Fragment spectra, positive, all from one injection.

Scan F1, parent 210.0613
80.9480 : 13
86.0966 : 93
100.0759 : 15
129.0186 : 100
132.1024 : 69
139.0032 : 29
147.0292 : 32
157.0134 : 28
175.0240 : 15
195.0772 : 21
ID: Composition C6H12NO7+; not identified further. Likely class: Carboxylic acids and derivatives. Retention time: 21 s.
Peaks:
  175.0240: C6H7O6+ loss of H2O + NH3
  157.0134: C6H5O5+ loss of 2 H2O + NH3
  147.0292: C5H7O5+ loss of CH5NO2
  129.0186: C5H5O4+ loss of CH7NO3

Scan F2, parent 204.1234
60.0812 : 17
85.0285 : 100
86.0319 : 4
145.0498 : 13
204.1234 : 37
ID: Acetylcarnitine, C9H18NO4, [M]+, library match (level 2). SMILES C(C)(=O)OC(CC(=O)O)C[N+](C)(C)C In shorthand, CAR 2:0. Stereochemistry is not determined. Retention time: 19 s.
Peaks:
  204.1234: precursor
  145.0498: C6H9O4+ from *CC(CC(=O)O)OC(C)=O
  85.0285: C4H5O2+ acylcarnitine marker
  60.0812: C3H10N+ protonated trimethylamine

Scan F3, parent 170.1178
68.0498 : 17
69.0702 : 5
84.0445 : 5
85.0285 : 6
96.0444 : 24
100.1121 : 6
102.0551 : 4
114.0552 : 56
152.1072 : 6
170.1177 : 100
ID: Composition C9H16NO2+; not identified further. Retention time: 41 s.
Peaks:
  170.1177: precursor
  152.1072: C9H14NO+ loss of H2O
  114.0552: C5H8NO2+ loss of C4H8
  102.0551: C4H8NO2+ loss of C5H8
  100.1121: C6H14N+ loss of C3H2O2
  96.0444: C5H6NO+ loss of C4H10O
  85.0285: C4H5O2+ loss of C5H11N
  84.0445: C4H6NO+ loss of C5H10O
  69.0702: C5H9+ loss of C4H7NO2
  68.0498: C4H6N+ loss of C5H10O2

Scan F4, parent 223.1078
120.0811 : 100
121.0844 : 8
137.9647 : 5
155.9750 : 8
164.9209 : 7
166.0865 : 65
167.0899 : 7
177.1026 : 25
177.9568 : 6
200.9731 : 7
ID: [M+H]+ of Glycyl-L-phenylalanine (C11H14N2O3); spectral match. NCC(=O)NC(Cc1ccccc1)C(=O)O Stereochemistry is not determined. Belongs to Carboxylic acids and derivatives. Retention time: 57 s.
Peaks:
  177.1026: C10H13N2O+ loss of CH2O2
  166.0865: C9H12NO2+ from *NC(Cc1ccccc1)C(=O)O
  120.0811: C8H10N+ phenylalanine immonium

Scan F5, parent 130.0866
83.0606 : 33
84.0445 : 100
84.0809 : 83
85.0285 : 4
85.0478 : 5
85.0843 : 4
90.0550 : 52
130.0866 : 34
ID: Composition C6H12NO2+; not identified further. Likely class: Carboxylic acids and derivatives. Retention time: 14 s.
Peaks:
  130.0866: precursor
  90.0550: C3H8NO2+ loss of C3H4
  85.0285: C4H5O2+ loss of C2H7N
  84.0809: C5H10N+ loss of CH2O2
  84.0445: C4H6NO+ loss of C2H6O

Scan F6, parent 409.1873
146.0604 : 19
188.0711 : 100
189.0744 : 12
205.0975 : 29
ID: Composition C22H25N4O4+; not identified further. Likely class: Indoles and derivatives. Retention time: 63 s.
Peaks:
  205.0975: C11H13N2O2+
  188.0711: C11H10NO2+
  146.0604: C9H8NO+
Candidates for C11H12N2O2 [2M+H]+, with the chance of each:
  Tryptophan, NC(Cc1c[nH]c2ccccc12)C(=O)O 30%
  not listed 70%

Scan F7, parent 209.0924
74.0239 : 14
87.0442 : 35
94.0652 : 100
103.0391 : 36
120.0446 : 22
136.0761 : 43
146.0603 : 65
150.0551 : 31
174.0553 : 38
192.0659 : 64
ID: C10H12N2O3, [M+H]+: Kynurenine or an isomer (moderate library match). Nc1ccccc1C(=O)CC(N)C(=O)O. (Organooxygen compounds). Retention time: 33 s.
Peaks:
  192.0659: C10H10NO3+ loss of NH3
  174.0553: C10H8NO2+ loss of H2O + NH3
  150.0551: C8H8NO2+ loss of C2H5NO
  146.0603: C9H8NO+ loss of CH5NO2
  136.0761: C8H10NO+ loss of C2H3NO2
  120.0446: C7H6NO+ loss of C3H7NO2
  94.0652: C6H8N+ loss of C4H5NO3
  74.0239: C2H4NO2+ loss of C8H9NO

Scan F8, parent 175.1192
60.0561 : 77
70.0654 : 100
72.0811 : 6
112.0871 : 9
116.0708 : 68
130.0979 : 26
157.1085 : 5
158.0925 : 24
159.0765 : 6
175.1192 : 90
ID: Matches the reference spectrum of Arginine. Formula C6H14N4O2, ion [M+H]+, structure N=C(N)NCCCC(N)C(=O)O. No standard was run, so an isomer is possible. Class: Carboxylic acids and derivatives. Retention time: 14 s.
Peaks:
  175.1192: precursor
  158.0925: C6H12N3O2+ loss of NH3
  157.1085: C6H13N4O+ loss of H2O
  130.0979: C5H12N3O+ loss of CH3NO
  116.0708: C5H10NO2+ from *CCCC(N)C(=O)O
  112.0871: C5H10N3+ loss of CH5NO2
  72.0811: C4H10N+ loss of C2H5N3O2
  70.0654: C4H8N+ loss of C2H7N3O2

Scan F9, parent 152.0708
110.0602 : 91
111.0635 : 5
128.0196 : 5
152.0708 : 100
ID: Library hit: Acetaminophen; C8H9NO2; [M+H]+; CC(=O)Nc1ccc(O)cc1. Could also be 3-Acetamidophenol (CC(=O)Nc1cccc(O)c1). (Benzenoids / Phenols). Retention time: 58 s.
Peaks:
  152.0708: precursor
  110.0602: C6H8NO+ loss of C2H2O

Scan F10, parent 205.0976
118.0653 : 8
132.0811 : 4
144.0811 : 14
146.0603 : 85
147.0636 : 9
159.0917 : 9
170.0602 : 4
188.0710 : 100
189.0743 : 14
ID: [M+H]+ of Tryptophan (C11H12N2O2); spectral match. NC(Cc1c[nH]c2ccccc12)C(=O)O Could also be O=C(O)CNCc1c[nH]c2ccccc12. Compound class: Indoles and derivatives. Retention time: 60 s.
Peaks:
  188.0710: C11H10NO2+ loss of NH3
  170.0602: C11H8NO+ loss of H2O + NH3
  159.0917: C10H11N2+ loss of CH2O2
  146.0603: C9H8NO+ loss of C2H5NO
  144.0811: C10H10N+ loss of CH3NO2
  132.0811: C9H10N+ loss of C2H3NO2
  118.0653: C8H8N+ loss of C3H5NO2

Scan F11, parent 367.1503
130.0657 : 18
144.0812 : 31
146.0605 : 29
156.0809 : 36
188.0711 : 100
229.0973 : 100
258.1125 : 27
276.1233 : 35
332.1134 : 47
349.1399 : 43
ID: C17H22N2O7, [M+H]+: 1-beta-D-Glucopyranosyl-L-tryptophan or an isomer (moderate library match). NC(Cc1cn(C2OC(CO)C(O)C(O)C2O)c2ccccc12)C(=O)O. Retention time: 53 s.
Peaks:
  332.1134: C17H18NO6+ loss of H2O + NH3
  276.1233: C15H18NO4+ loss of C2H5NO3
  258.1125: C15H16NO3+ loss of C2H7NO4
  229.0973: C13H13N2O2+ loss of C4H10O5
  188.0711: C11H10NO2+ loss of C6H13NO5
  156.0809: C11H10N+
  146.0605: C9H8NO+
  144.0812: C10H10N+
  130.0657: C9H8N+

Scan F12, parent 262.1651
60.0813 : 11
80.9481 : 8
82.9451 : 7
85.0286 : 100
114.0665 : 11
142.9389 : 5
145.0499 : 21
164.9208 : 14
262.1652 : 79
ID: Fragments are those of a acylcarnitine. Mass fits CAR 5:0;O, C12H23NO5, as [M+H]+. Retention time: 25 s.
Peaks:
  262.1652: precursor
  145.0499: C6H9O4+ loss of C6H15NO
  85.0286: C4H5O2+ loss of C8H19NO3
  60.0813: C3H10N+

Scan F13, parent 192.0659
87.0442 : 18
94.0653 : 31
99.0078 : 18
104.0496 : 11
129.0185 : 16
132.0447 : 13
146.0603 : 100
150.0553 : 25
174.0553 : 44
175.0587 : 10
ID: Composition C10H10NO3+; not identified further. Retention time: 33 s.
Peaks:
  174.0553: C10H8NO2+ loss of H2O
  150.0553: C8H8NO2+ loss of C2H2O
  146.0603: C9H8NO+ loss of CH2O2
  132.0447: C8H6NO+ loss of C2H4O2
  104.0496: C7H6N+ loss of C3H4O3
  99.0078: C4H3O3+ loss of C6H7N
  94.0653: C6H8N+ loss of C4H2O3
  87.0442: C4H7O2+ loss of C6H3NO

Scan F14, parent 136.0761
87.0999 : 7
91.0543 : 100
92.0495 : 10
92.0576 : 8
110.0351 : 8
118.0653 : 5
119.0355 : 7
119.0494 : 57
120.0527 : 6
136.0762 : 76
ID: Composition C8H10NO+; not identified further. May be an in-source fragment. Retention time: 22 s.
Peaks:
  136.0762: precursor
  119.0494: C8H7O+ loss of NH3
  118.0653: C8H8N+ loss of H2O
  92.0495: C6H6N+ loss of C2H4O
  91.0543: C7H7+ loss of CH3NO

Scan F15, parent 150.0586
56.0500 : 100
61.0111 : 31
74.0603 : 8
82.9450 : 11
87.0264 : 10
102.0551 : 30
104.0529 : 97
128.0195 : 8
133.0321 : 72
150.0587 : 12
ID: C5H11NO2S, seen as [M+H]+. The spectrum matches Methionine, OC(=O)C(N)CCSC (MSI level 2). Belongs to Organic acids and derivatives > Carboxylic acids and derivatives. Retention time: 17 s.
Peaks:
  150.0587: precursor
  133.0321: C5H9O2S+ loss of NH3
  104.0529: C4H10NS+ loss of CH2O2
  102.0551: C4H8NO2+ loss of CH4S
  87.0264: C4H7S+ loss of CH5NO2
  74.0603: C3H8NO+ loss of C2H4OS
  61.0111: C2H5S+ loss of C3H7NO2
  56.0500: C3H6N+ loss of C2H6O2S

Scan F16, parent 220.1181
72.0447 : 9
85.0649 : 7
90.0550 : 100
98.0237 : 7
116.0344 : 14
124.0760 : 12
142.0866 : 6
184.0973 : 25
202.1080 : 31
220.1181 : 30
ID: [M+H]+ of pantothenic acid (C9H17NO5); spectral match. CC(C)(CO)C(O)C(=O)NCCC(=O)O. Retention time: 34 s.
Peaks:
  220.1181: precursor
  202.1080: C9H16NO4+ loss of H2O
  184.0973: C9H14NO3+ loss of 2 H2O
  142.0866: C7H12NO2+ loss of C2H6O3
  124.0760: C7H10NO+ loss of C2H8O4
  116.0344: C4H6NO3+ from *C(=O)NCCC(=O)O
  98.0237: C4H4NO2+ loss of C5H14O3
  90.0550: C3H8NO2+ loss of C6H10O3
  85.0649: C5H9O+ loss of C4H9NO4
  72.0447: C3H6NO+ loss of C6H12O4

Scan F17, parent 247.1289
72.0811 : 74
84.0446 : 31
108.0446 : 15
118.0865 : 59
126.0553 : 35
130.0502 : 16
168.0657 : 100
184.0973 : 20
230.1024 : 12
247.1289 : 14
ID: C10H19N2O5+; most likely C10H18N2O5 as [M+H]+. No structure assigned. Retention time: 29 s.
Peaks:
  247.1289: precursor
  230.1024: C10H16NO5+ loss of NH3
  184.0973: C9H14NO3+ loss of CH5NO2
  168.0657: C8H10NO3+ loss of C2H9NO2
  130.0502: C5H8NO3+ loss of C5H11NO2
  126.0553: C6H8NO2+ loss of C4H11NO3
  118.0865: C5H12NO2+ loss of C5H7NO3
  108.0446: C6H6NO+ loss of C4H13NO4
  84.0446: C4H6NO+ loss of C6H13NO4
  72.0811: C4H10N+ loss of C6H9NO5
Candidates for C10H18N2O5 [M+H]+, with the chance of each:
  gamma-glutamylvaline, CC(C)C(NC(=O)CCC(N)C(=O)O)C(=O)O 38%
  2-amino-5-[[(1S)-1-carboxybutyl]amino]-5-oxopentanoic acid, CCCC(NC(=O)CCC(N)C(=O)O)C(=O)O 16%
  not listed 46%

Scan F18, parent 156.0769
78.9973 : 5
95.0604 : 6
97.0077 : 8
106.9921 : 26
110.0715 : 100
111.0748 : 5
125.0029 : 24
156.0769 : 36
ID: C6H9N3O2, seen as [M+H]+; assigned to histidine, NC(Cc1c[nH]cn1)C(=O)O. Likely class: Carboxylic acids and derivatives. Retention time: 40 s.
Peaks:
  156.0769: precursor
  110.0715: C5H8N3+ histidine immonium
  95.0604: C5H7N2+ loss of CH3NO2
Candidates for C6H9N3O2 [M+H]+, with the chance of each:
  histidine, NC(Cc1c[nH]cn1)C(=O)O 94%
  not listed 6%

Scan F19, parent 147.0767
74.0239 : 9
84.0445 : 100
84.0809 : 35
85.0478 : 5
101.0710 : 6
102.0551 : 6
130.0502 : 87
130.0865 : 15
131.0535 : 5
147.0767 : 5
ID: Glutamine, C5H10N2O3, [M+H]+, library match (level 2). SMILES NC(=O)CCC(N)C(=O)O Stereochemistry is not determined. Retention time: 18 s.
Peaks:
  147.0767: precursor
  130.0502: C5H8NO3+ loss of NH3
  102.0551: C4H8NO2+ loss of CH3NO
  101.0710: C4H9N2O+ loss of CH2O2
  84.0445: C4H6NO+ loss of CH5NO2

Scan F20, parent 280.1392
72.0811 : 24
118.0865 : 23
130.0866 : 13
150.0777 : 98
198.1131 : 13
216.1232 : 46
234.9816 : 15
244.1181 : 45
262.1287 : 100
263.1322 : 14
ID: C11H22NO7+; most likely C11H21NO7 as [M+H]+. No structure assigned. Likely class: Carboxylic acids and derivatives. Retention time: 20 s.
Peaks:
  262.1287: C11H20NO6+ loss of H2O
  244.1181: C11H18NO5+ loss of 2 H2O
  216.1232: C10H18NO4+ loss of CH2O2 + H2O
  198.1131: C10H16NO3+ loss of CH6O4
  130.0866: C6H12NO2+ loss of C5H10O5
  118.0865: C5H12NO2+ loss of C6H10O5
  72.0811: C4H10N+
Candidates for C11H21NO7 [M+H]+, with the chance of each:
  N-(1-Deoxy-1-fructosyl)valine, CC(C)C(NCC1(O)OC(CO)C(O)C1O)C(=O)O 12%
  N-(1-deoxy-fructopyranos-1-yl)-valine betaine, CC(C)C(NCC1(O)OCC(O)C(O)C1O)C(=O)O 10%
  CC(C)C(NCC(=O)C(O)C(O)C(O)CO)C(=O)O 7%
  not listed 71%

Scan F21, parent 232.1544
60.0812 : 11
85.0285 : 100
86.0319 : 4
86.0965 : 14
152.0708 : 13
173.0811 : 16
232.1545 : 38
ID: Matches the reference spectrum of CAR 4:0: C11H21NO4, ion [M+H]+. The spectrum gives chain length, not branching or attachment site. Retention time: 42 s.
Peaks:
  232.1545: precursor
  173.0811: C8H13O4+ loss of C3H9N
  85.0285: C4H5O2+ loss of C7H17NO2
  60.0812: C3H10N+ loss of C8H12O4

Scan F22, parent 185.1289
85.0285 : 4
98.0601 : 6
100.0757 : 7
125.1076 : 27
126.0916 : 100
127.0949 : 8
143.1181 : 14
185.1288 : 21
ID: Composition C9H17N2O2+; not identified further. Retention time: 41 s.
Peaks:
  185.1288: precursor
  143.1181: C7H15N2O+ loss of C2H2O
  126.0916: C7H12NO+ loss of C2H5NO
  125.1076: C7H13N2+ loss of C2H4O2
  100.0757: C5H10NO+ loss of C4H7NO
  98.0601: C5H8NO+ loss of C4H9NO
  85.0285: C4H5O2+ loss of C5H12N2

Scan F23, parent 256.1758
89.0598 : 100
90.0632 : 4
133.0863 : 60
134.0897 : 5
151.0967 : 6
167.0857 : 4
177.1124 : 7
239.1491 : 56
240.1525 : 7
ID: C10H22O6, seen as [M+NH4]+; assigned to pentaethylene glycol, OCCOCCOCCOCCOCCO. Likely class: Organooxygen compounds. Retention time: 53 s.
Peaks:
  239.1491: C10H23O6+ loss of NH3
  177.1124: C8H17O4+ from *CCOCCOCCOCCO
  151.0967: C6H15O4+ from *OCCOCCOCCO
  133.0863: C6H13O3+ from *CCOCCOCCO
  89.0598: C4H9O2+ from *CCOCCO
Candidates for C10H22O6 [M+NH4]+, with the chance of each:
  pentaethylene glycol, OCCOCCOCCOCCOCCO 91%
  not listed 9%

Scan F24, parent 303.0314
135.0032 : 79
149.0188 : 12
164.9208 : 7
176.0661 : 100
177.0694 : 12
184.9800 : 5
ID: No annotation. Retention time: 21 s.

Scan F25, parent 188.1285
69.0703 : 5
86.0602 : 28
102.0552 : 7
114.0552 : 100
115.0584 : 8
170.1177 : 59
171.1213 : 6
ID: C9H18NO3+; most likely C9H17NO3 as [M+H]+. No structure assigned. Retention time: 44 s.
Peaks:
  170.1177: C9H16NO2+ loss of H2O
  114.0552: C5H8NO2+ loss of C4H10O
  102.0552: C4H8NO2+ loss of C5H10O
  86.0602: C4H8NO+ loss of C5H10O2
  69.0703: C5H9+ loss of C4H9NO3
Candidates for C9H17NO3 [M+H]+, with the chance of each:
  4-(3-hydroxy-3-methylbutyl)morpholin-3-one, CC(C)(O)CCN1CCOCC1=O 17%
  not listed 83%

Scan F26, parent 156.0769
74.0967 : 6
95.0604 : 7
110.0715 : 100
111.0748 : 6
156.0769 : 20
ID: C6H9N3O2, seen as [M+H]+; assigned to histidine, NC(Cc1c[nH]cn1)C(=O)O. Likely class: Carboxylic acids and derivatives. Retention time: 13 s.
Peaks:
  156.0769: precursor
  110.0715: C5H8N3+ histidine immonium
  95.0604: C5H7N2+ loss of CH3NO2
Candidates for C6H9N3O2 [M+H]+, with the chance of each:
  histidine, NC(Cc1c[nH]cn1)C(=O)O 91%
  not listed 9%

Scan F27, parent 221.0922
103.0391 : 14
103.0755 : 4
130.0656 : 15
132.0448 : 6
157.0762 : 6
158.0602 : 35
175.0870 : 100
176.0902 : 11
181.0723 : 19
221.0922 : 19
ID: Composition C11H13N2O3+; not identified further. Retention time: 64 s.
Peaks:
  221.0922: precursor
  175.0870: C10H11N2O+ loss of CH2O2
  158.0602: C10H8NO+ loss of CH5NO2
  157.0762: C10H9N2+ loss of CH2O2 + H2O
  132.0448: C8H6NO+ loss of C3H7NO2
  130.0656: C9H8N+ loss of C2H5NO3
  103.0391: C4H7O3+ loss of C7H6N2

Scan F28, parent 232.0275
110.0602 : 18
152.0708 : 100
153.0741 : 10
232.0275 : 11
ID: C8H9NO5S, seen as [M+H]+; assigned to Paracetamol sulfate, CC(=O)Nc1ccc(OS(=O)(=O)O)cc1. Retention time: 33 s.
Peaks:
  232.0275: precursor
  152.0708: C8H10NO2+ from *Oc1ccc(NC(C)=O)cc1
  110.0602: C6H8NO+ loss of C2H2O4S
Candidates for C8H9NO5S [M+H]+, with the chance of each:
  Paracetamol sulfate, CC(=O)Nc1ccc(OS(=O)(=O)O)cc1 91%
  not listed 9%

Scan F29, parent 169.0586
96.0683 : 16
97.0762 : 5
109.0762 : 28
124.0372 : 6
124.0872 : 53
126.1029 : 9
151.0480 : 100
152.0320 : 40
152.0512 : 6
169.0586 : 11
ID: C5H10N2O3, seen as [M+Na]+; assigned to Glutamine, NC(=O)CCC(N)C(=O)O. Likely class: Carboxylic acids and derivatives. Retention time: 17 s.
Peaks:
  169.0586: precursor
  152.0320: C5H7NNaO3+ loss of NH3
  151.0480: C5H8N2NaO2+ loss of H2O
  124.0372: C4H7NNaO2+ loss of CH3NO
Candidates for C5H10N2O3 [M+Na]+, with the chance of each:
  Glutamine, NC(=O)CCC(N)C(=O)O 94%
  not listed 6%

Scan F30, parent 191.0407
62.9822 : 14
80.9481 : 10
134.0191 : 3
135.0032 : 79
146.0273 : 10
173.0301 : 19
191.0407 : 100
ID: Unknown. Retention time: 18 s.

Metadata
Organism: Homo sapiens
MS platform: Q Exactive
Study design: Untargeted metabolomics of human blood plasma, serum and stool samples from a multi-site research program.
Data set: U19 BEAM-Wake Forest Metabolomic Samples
